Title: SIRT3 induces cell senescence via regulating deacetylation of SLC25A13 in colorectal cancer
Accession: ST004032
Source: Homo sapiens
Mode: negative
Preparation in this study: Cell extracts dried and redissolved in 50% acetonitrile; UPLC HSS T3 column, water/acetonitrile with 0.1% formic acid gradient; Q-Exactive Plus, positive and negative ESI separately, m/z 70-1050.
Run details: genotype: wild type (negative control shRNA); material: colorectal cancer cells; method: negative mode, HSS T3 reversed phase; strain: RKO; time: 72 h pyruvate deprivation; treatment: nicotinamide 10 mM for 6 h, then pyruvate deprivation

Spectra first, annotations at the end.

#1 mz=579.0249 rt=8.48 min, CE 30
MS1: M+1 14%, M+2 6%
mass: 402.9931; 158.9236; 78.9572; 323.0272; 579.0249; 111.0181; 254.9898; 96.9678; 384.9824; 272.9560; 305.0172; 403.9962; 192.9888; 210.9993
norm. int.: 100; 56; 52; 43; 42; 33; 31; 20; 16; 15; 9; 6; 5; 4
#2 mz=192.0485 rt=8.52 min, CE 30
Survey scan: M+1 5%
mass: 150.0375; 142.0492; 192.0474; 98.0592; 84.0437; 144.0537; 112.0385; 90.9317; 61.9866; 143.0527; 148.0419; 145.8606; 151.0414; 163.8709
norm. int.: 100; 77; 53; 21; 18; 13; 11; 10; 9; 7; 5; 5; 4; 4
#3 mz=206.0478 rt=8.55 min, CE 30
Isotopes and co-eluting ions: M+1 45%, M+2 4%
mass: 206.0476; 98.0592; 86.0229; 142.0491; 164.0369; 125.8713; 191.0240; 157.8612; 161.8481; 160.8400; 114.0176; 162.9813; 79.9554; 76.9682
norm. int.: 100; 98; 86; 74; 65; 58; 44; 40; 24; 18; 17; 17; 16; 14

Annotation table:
1 (579.0249): Uridine 5'-diphosphoglucuronic acid, C15H22N2O18P2, [M-H]-, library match (level 2). SMILES O=C(O)C1OC(OP(=O)(O)OP(=O)(O)OCC2OC(n3ccc(O)nc3=O)C(O)C2O)C(O)C(O)C1O A positional isomer or stereoisomer could give the same spectrum. Class: Nucleosides, nucleotides, and analogues > Pyrimidine nucleotides.
Peak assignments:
192.9888 C5H6O6P-
254.9898 C6H8O9P-
402.9931 C9H13N2O12P2-
579.0249 C15H21N2O18P2- precursor
2 (192.0485): No annotation.
3 (206.0478): No annotation.
